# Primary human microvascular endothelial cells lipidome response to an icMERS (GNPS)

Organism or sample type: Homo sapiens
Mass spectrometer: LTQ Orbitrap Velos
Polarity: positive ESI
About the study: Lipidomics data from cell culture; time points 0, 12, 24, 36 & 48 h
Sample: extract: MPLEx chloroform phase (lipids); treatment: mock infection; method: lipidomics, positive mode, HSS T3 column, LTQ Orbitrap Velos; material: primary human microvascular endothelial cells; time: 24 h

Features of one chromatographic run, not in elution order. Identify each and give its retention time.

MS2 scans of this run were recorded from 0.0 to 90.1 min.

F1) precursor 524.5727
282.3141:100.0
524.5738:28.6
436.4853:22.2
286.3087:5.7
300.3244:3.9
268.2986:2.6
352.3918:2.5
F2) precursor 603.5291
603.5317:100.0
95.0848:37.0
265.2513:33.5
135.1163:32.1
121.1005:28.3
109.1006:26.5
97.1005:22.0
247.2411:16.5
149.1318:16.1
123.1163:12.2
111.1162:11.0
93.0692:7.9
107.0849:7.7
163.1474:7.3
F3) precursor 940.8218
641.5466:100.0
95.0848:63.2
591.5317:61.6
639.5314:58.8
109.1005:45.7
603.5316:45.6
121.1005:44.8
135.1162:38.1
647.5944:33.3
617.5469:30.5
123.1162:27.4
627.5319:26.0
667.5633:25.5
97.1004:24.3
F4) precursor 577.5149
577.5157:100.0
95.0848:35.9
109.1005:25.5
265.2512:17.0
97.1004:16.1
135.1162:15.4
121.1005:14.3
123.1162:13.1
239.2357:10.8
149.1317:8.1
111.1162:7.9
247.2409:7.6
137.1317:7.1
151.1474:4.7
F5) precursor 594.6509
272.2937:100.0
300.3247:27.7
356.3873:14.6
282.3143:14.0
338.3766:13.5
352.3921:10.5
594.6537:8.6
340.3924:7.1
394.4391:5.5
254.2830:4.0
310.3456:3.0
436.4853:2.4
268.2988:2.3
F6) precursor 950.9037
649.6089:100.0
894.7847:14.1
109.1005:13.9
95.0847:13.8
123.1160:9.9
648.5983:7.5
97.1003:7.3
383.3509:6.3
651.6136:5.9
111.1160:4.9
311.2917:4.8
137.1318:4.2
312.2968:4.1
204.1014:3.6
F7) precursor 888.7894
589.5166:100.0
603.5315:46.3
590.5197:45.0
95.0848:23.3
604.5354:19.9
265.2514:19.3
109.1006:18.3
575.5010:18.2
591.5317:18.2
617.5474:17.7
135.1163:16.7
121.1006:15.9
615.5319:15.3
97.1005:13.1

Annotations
F1 (524.5727): Ion C35H74NO+, likely [M]+ of C35H74NO; structure open. Estimated probability 0.76. Retention 72.8 min.
Assigned peaks: 524.5738 = precursor; 436.4853 = C30H62N+ (C5H12O lost); 286.3087 = C18H40NO+; 282.3141 = C19H40N+
F2 (603.5291): The ion is C39H71O4+. Estimated probability 1.00. Retention 72.2 min.
Assigned peaks: 603.5317 = precursor; 265.2513 = C18H33O+; 247.2411 = C18H31+; 163.1474 = C12H19+; 149.1318 = C11H17+; 135.1163 = C10H15+; 123.1163 = C9H15+; 121.1005 = C9H13+; 111.1162 = C8H15+; 109.1006 = C8H13+; 107.0849 = C8H11+; 97.1005 = C7H13+; 95.0848 = C7H11+; 93.0692 = C7H9+
F3 (940.8218): [M+NH4]+ of TG 57:5, C60H106O6 (rule-based lipid annotation). Sum composition; the individual chains are not resolved. Retention 72.3 min.
Assigned peaks: 667.5633 = C44H75O4+; 647.5944 = C42H79O4+; 641.5466 = C42H73O4+; 639.5314 = C42H71O4+; 627.5319 = C41H71O4+; 617.5469 = C40H73O4+; 603.5316 = C39H71O4+; 591.5317 = C38H71O4+; 135.1162 = C10H15+; 123.1162 = C9H15+; 121.1005 = C9H13+; 109.1005 = C8H13+; 97.1004 = C7H13+; 95.0848 = C7H11+
F4 (577.5149): The ion is C37H69O4+. Retention 72.2 min.
Assigned peaks: 577.5157 = precursor; 265.2512 = C18H33O+; 247.2409 = C18H31+; 239.2357 = C16H31O+; 151.1474 = C11H19+; 149.1317 = C11H17+; 137.1317 = C10H17+; 135.1162 = C10H15+; 123.1162 = C9H15+; 121.1005 = C9H13+; 111.1162 = C8H15+; 109.1005 = C8H13+; 97.1004 = C7H13+; 95.0848 = C7H11+
F5 (594.6509): The ion is C40H84NO+. Class: Organonitrogen compounds. Estimated probability 0.97. Retention 74.1 min.
Assigned peaks: 594.6537 = precursor; 394.4391 = C27H56N+; 356.3873 = C23H50NO+; 352.3921 = C24H50N+; 340.3924 = C23H50N+; 338.3766 = C23H48N+; 300.3247 = C19H42NO+; 282.3143 = C19H40N+; 272.2937 = C17H38NO+
F6 (950.9037): Tentative composition C60H120NO6+. Retention 73.9 min.
Assigned peaks: 649.6089 = C42H81O4+; 383.3509 = C24H47O3+; 311.2917 = C20H39O2+; 137.1318 = C10H17+; 123.1160 = C9H15+; 111.1160 = C8H15+; 109.1005 = C8H13+; 97.1003 = C7H13+; 95.0847 = C7H11+
F7 (888.7894): Ion C56H106NO6+, likely [M+NH4]+ of C56H102O6; structure open. Class: Glycerolipids. Retention 71.9 min.
Assigned peaks: 617.5474 = C40H73O4+; 615.5319 = C40H71O4+; 603.5315 = C39H71O4+; 591.5317 = C38H71O4+; 589.5166 = C38H69O4+; 575.5010 = C37H67O4+; 265.2514 = C18H33O+; 135.1163 = C10H15+; 121.1006 = C9H13+; 109.1006 = C8H13+; 97.1005 = C7H13+; 95.0848 = C7H11+
